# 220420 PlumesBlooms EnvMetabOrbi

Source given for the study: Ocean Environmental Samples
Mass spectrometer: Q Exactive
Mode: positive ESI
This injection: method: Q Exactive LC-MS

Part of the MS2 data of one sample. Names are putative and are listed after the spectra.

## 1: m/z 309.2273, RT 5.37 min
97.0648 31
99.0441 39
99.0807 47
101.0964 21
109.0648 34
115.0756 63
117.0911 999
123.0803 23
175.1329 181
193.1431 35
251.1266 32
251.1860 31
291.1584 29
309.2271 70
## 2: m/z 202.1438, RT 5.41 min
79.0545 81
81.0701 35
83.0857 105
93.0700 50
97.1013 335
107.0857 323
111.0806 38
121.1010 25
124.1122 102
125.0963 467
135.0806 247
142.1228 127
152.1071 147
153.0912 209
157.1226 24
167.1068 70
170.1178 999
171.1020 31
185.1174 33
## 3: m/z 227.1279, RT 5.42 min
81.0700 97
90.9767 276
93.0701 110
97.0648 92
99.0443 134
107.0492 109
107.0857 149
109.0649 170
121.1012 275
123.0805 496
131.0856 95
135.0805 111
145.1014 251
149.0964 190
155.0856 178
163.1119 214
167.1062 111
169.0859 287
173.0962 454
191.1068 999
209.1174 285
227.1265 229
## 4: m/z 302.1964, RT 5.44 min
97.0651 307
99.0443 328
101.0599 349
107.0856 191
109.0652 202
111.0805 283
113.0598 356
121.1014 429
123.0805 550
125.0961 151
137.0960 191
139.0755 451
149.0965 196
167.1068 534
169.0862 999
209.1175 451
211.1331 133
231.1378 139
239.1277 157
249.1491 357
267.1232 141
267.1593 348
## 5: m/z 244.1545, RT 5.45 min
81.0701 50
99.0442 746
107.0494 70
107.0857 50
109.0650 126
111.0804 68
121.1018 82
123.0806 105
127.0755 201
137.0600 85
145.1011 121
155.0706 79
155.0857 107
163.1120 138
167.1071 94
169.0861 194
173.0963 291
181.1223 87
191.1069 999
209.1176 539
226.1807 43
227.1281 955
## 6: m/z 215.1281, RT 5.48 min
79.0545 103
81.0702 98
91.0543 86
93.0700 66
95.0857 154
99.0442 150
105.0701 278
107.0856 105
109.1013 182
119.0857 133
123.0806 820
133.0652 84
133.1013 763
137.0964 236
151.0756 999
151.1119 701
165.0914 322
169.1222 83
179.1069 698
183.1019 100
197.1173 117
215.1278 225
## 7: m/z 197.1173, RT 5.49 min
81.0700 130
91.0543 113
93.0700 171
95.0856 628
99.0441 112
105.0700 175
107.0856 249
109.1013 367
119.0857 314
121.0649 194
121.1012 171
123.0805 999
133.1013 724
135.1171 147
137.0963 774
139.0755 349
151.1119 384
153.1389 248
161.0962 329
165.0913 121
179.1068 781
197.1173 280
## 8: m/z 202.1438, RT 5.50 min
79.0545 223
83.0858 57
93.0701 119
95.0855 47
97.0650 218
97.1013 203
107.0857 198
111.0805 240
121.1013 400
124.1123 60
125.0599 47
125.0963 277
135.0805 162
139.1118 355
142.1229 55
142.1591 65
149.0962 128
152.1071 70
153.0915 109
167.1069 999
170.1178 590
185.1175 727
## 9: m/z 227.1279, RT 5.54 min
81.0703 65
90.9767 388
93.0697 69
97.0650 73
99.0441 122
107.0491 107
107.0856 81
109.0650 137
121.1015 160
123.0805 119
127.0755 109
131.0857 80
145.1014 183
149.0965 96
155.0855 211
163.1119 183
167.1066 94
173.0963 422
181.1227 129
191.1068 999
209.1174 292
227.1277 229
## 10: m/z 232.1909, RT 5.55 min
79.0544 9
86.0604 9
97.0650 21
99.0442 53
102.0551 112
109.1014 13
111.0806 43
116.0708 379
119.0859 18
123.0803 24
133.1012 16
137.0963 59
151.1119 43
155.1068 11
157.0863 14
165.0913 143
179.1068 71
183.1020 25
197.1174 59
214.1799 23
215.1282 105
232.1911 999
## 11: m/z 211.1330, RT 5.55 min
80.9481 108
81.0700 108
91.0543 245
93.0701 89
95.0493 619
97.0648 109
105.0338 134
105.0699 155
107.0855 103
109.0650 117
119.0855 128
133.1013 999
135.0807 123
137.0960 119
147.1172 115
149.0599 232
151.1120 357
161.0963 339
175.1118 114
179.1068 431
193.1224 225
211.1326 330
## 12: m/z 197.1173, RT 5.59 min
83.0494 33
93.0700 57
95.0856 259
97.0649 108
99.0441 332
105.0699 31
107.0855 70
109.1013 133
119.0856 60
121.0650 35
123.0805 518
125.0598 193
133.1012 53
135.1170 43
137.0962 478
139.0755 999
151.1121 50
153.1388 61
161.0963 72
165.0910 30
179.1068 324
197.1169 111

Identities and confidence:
1 (309.2273): Ion C15H33O6+, likely [M+H]+ of C15H32O6; structure open. Class: Organooxygen compounds. (p = 0.97).
Peak assignments: m/z 309.2271 precursor | m/z 175.1329 C9H19O3+ | m/z 117.0911 C6H13O2+ | m/z 115.0756 C6H11O2+ | m/z 99.0807 C6H11O+
Chance of each structure for C15H32O6 [M+H]+: 0.20 PPG (5), CC(O)COC(C)COC(C)COC(C)COC(C)CO | 0.10 OCCCOCCCOCCCOCCCOCCCO | 0.08 CC(O)COCC(C)OC(C)COCC(C)OC(C)CO | 0.05 CC(O)COC(C)COCC(C)OCC(C)OCC(C)O | 0.03 CC(O)COCC(C)OCC(C)OCC(C)OCC(C)O (in silico) | 0.54 not listed
2 (202.1438): Ion formula C10H20NO3+; adduct and structure open. (p = 1.00).
Peak assignments: m/z 170.1178 C9H16NO2+ (loss of CH4O) | m/z 167.1068 C10H15O2+ (loss of H2O + NH3) | m/z 153.0912 C9H13O2+ (loss of CH7NO) | m/z 152.1071 C9H14NO+ (loss of CH6O2) | m/z 142.1228 C8H16NO+ (loss of C2H4O2) | m/z 135.0806 C9H11O+ (loss of CH9NO2) | m/z 125.0963 C8H13O+ (loss of C2H7NO2) | m/z 124.1122 C8H14N+ (loss of C2H6O3) | m/z 107.0857 C8H11+ (loss of C2H9NO3) | m/z 97.1013 C7H13+ | m/z 93.0700 C7H9+ | m/z 83.0857 C6H11+ | m/z 79.0545 C6H7+
3 (227.1279): Ion formula C12H19O4+; adduct and structure open.
Peak assignments: m/z 227.1265 precursor | m/z 209.1174 C12H17O3+ (loss of H2O) | m/z 191.1068 C12H15O2+ (loss of 2 H2O) | m/z 173.0962 C12H13O+ (loss of 3 H2O) | m/z 169.0859 C9H13O3+ (loss of C3H6O) | m/z 167.1062 C10H15O2+ (loss of C2H4O2) | m/z 163.1119 C11H15O+ (loss of CH2O2 + H2O) | m/z 155.0856 C12H11+ (loss of H8O4) | m/z 149.0964 C10H13O+ (loss of C2H6O3) | m/z 145.1014 C11H13+ (loss of CH6O4) | m/z 135.0805 C9H11O+ (loss of C3H8O3) | m/z 131.0856 C10H11+ (loss of C2H8O4) | m/z 109.0649 C7H9O+ | m/z 107.0857 C8H11+ | m/z 107.0492 C7H7O+ | m/z 99.0443 C5H7O2+ | m/z 97.0648 C6H9O+ | m/z 93.0701 C7H9+ | m/z 81.0700 C6H9+
4 (302.1964): Ion C15H28NO5+, likely [M+NH4]+ of C15H24O5; structure open.
Peak assignments: m/z 267.1593 C15H23O4+ (loss of H2O + NH3) | m/z 249.1491 C15H21O3+ (loss of 2 H2O + NH3) | m/z 239.1277 C13H19O4+ (loss of C2H9NO) | m/z 231.1378 C15H19O2+ (loss of H9NO3) | m/z 211.1331 C12H19O3+ (loss of C3H9NO2) | m/z 209.1175 C12H17O3+ (loss of C3H11NO2) | m/z 169.0862 C9H13O3+ | m/z 167.1068 C10H15O2+ | m/z 149.0965 C10H13O+ | m/z 139.0755 C8H11O2+ | m/z 137.0960 C9H13O+ | m/z 125.0961 C8H13O+ | m/z 113.0598 C6H9O2+ | m/z 111.0805 C7H11O+ | m/z 109.0652 C7H9O+ | m/z 107.0856 C8H11+ | m/z 101.0599 C5H9O2+ | m/z 99.0443 C5H7O2+ | m/z 97.0651 C6H9O+
5 (244.1545): Ion formula C12H22NO4+; adduct and structure open. (p = 1.00).
Peak assignments: m/z 227.1281 C12H19O4+ (loss of NH3) | m/z 209.1176 C12H17O3+ (loss of H2O + NH3) | m/z 191.1069 C12H15O2+ (loss of 2 H2O + NH3) | m/z 181.1223 C11H17O2+ (loss of CH5NO2) | m/z 173.0963 C12H13O+ (loss of H9NO3) | m/z 169.0861 C9H13O3+ (loss of C3H9NO) | m/z 167.1071 C10H15O2+ (loss of C2H7NO2) | m/z 163.1120 C11H15O+ (loss of CH7NO3) | m/z 155.0857 C12H11+ (loss of H11NO4) | m/z 155.0706 C8H11O3+ (loss of C4H11NO) | m/z 145.1011 C11H13+ (loss of CH9NO4) | m/z 127.0755 C7H11O2+ | m/z 111.0804 C7H11O+ | m/z 109.0650 C7H9O+ | m/z 107.0857 C8H11+ | m/z 107.0494 C7H7O+ | m/z 99.0442 C5H7O2+ | m/z 81.0701 C6H9+
6 (215.1281): Ion formula C11H19O4+; adduct and structure open. (p = 1.00).
Peak assignments: m/z 215.1278 precursor | m/z 197.1173 C11H17O3+ (loss of H2O) | m/z 183.1019 C10H15O3+ (loss of CH4O) | m/z 179.1069 C11H15O2+ (loss of 2 H2O) | m/z 169.1222 C10H17O2+ (loss of CH2O2) | m/z 165.0914 C10H13O2+ (loss of CH6O2) | m/z 151.1119 C10H15O+ (loss of CH2O2 + H2O) | m/z 151.0756 C9H11O2+ (loss of C2H8O2) | m/z 137.0964 C9H13O+ (loss of C2H6O3) | m/z 133.1013 C10H13+ (loss of CH6O4) | m/z 133.0652 C9H9O+ (loss of C2H10O3) | m/z 119.0857 C9H11+ (loss of C2H8O4) | m/z 109.1013 C8H13+ | m/z 107.0856 C8H11+ | m/z 105.0701 C8H9+ | m/z 99.0442 C5H7O2+ | m/z 95.0857 C7H11+ | m/z 93.0700 C7H9+ | m/z 91.0543 C7H7+ | m/z 81.0702 C6H9+ | m/z 79.0545 C6H7+
7 (197.1173): Ion formula C11H17O3+; adduct and structure open.
Peak assignments: m/z 197.1173 precursor | m/z 179.1068 C11H15O2+ (loss of H2O) | m/z 165.0913 C10H13O2+ (loss of CH4O) | m/z 161.0962 C11H13O+ (loss of 2 H2O) | m/z 151.1119 C10H15O+ (loss of CH2O2) | m/z 139.0755 C8H11O2+ (loss of C3H6O) | m/z 137.0963 C9H13O+ (loss of C2H4O2) | m/z 135.1171 C10H15+ (loss of CH2O3) | m/z 133.1013 C10H13+ (loss of CH2O2 + H2O) | m/z 121.0649 C8H9O+ (loss of C3H8O2) | m/z 119.0857 C9H11+ (loss of C2H6O3) | m/z 109.1013 C8H13+ (loss of C3H4O3) | m/z 107.0856 C8H11+ (loss of C3H6O3) | m/z 105.0700 C8H9+ (loss of C3H8O3) | m/z 99.0441 C5H7O2+ (loss of C6H10O) | m/z 95.0856 C7H11+ | m/z 93.0700 C7H9+ | m/z 91.0543 C7H7+ | m/z 81.0700 C6H9+
8 (202.1438): Ion formula C10H20NO3+; adduct and structure open. (p = 1.00).
Peak assignments: m/z 185.1175 C10H17O3+ (loss of NH3) | m/z 170.1178 C9H16NO2+ (loss of CH4O) | m/z 167.1069 C10H15O2+ (loss of H2O + NH3) | m/z 153.0915 C9H13O2+ (loss of CH7NO) | m/z 152.1071 C9H14NO+ (loss of CH6O2) | m/z 149.0962 C10H13O+ (loss of 2 H2O + NH3) | m/z 142.1229 C8H16NO+ (loss of C2H4O2) | m/z 139.1118 C9H15O+ (loss of CH5NO2) | m/z 135.0805 C9H11O+ (loss of CH9NO2) | m/z 125.0963 C8H13O+ (loss of C2H7NO2) | m/z 125.0599 C7H9O2+ (loss of C3H11NO) | m/z 124.1123 C8H14N+ (loss of C2H6O3) | m/z 111.0805 C7H11O+ (loss of C3H9NO2) | m/z 107.0857 C8H11+ (loss of C2H9NO3) | m/z 97.1013 C7H13+ | m/z 97.0650 C6H9O+ | m/z 95.0855 C7H11+ | m/z 93.0701 C7H9+ | m/z 83.0858 C6H11+ | m/z 79.0545 C6H7+
9 (227.1279): Ion formula C12H19O4+; adduct and structure open.
Peak assignments: m/z 227.1277 precursor | m/z 209.1174 C12H17O3+ (loss of H2O) | m/z 191.1068 C12H15O2+ (loss of 2 H2O) | m/z 181.1227 C11H17O2+ (loss of CH2O2) | m/z 173.0963 C12H13O+ (loss of 3 H2O) | m/z 167.1066 C10H15O2+ (loss of C2H4O2) | m/z 163.1119 C11H15O+ (loss of CH2O2 + H2O) | m/z 155.0855 C12H11+ (loss of H8O4) | m/z 149.0965 C10H13O+ (loss of C2H6O3) | m/z 145.1014 C11H13+ (loss of CH6O4) | m/z 131.0857 C10H11+ (loss of C2H8O4) | m/z 127.0755 C7H11O2+ | m/z 109.0650 C7H9O+ | m/z 107.0856 C8H11+ | m/z 107.0491 C7H7O+ | m/z 99.0441 C5H7O2+ | m/z 97.0650 C6H9O+ | m/z 93.0697 C7H9+ | m/z 81.0703 C6H9+
10 (232.1909): Ion formula C12H26NO3+; adduct and structure open. (p = 0.94).
Peak assignments: m/z 232.1911 precursor | m/z 214.1799 C12H24NO2+ (loss of H2O) | m/z 151.1119 C10H15O+ (loss of C2H11NO2) | m/z 137.0963 C9H13O+ (loss of C3H13NO2) | m/z 133.1012 C10H13+ (loss of C2H13NO3) | m/z 119.0859 C9H11+ | m/z 116.0708 C5H10NO2+ | m/z 111.0806 C7H11O+ | m/z 102.0551 C4H8NO2+ | m/z 99.0442 C5H7O2+ | m/z 97.0650 C6H9O+
11 (211.1330): Ion formula C12H19O3+; adduct and structure open. (p = 1.00).
Peak assignments: m/z 211.1326 precursor | m/z 193.1224 C12H17O2+ (loss of H2O) | m/z 179.1068 C11H15O2+ (loss of CH4O) | m/z 175.1118 C12H15O+ (loss of 2 H2O) | m/z 161.0963 C11H13O+ (loss of CH6O2) | m/z 151.1120 C10H15O+ (loss of C2H4O2) | m/z 149.0599 C9H9O2+ (loss of C3H10O) | m/z 147.1172 C11H15+ (loss of CH2O2 + H2O) | m/z 137.0960 C9H13O+ (loss of C3H6O2) | m/z 135.0807 C9H11O+ (loss of C3H8O2) | m/z 133.1013 C10H13+ (loss of C2H6O3) | m/z 119.0855 C9H11+ (loss of C3H8O3) | m/z 109.0650 C7H9O+ | m/z 107.0855 C8H11+ | m/z 105.0699 C8H9+ | m/z 105.0338 C7H5O+ | m/z 97.0648 C6H9O+ | m/z 95.0493 C6H7O+ | m/z 93.0701 C7H9+ | m/z 91.0543 C7H7+ | m/z 81.0700 C6H9+
12 (197.1173): Ion formula C11H17O3+; adduct and structure open.
Peak assignments: m/z 197.1169 precursor | m/z 179.1068 C11H15O2+ (loss of H2O) | m/z 161.0963 C11H13O+ (loss of 2 H2O) | m/z 151.1121 C10H15O+ (loss of CH2O2) | m/z 139.0755 C8H11O2+ (loss of C3H6O) | m/z 137.0962 C9H13O+ (loss of C2H4O2) | m/z 135.1170 C10H15+ (loss of CH2O3) | m/z 133.1012 C10H13+ (loss of CH2O2 + H2O) | m/z 125.0598 C7H9O2+ (loss of C4H8O) | m/z 119.0856 C9H11+ (loss of C2H6O3) | m/z 109.1013 C8H13+ (loss of C3H4O3) | m/z 107.0855 C8H11+ (loss of C3H6O3) | m/z 99.0441 C5H7O2+ (loss of C6H10O) | m/z 97.0649 C6H9O+ | m/z 95.0856 C7H11+ | m/z 93.0700 C7H9+
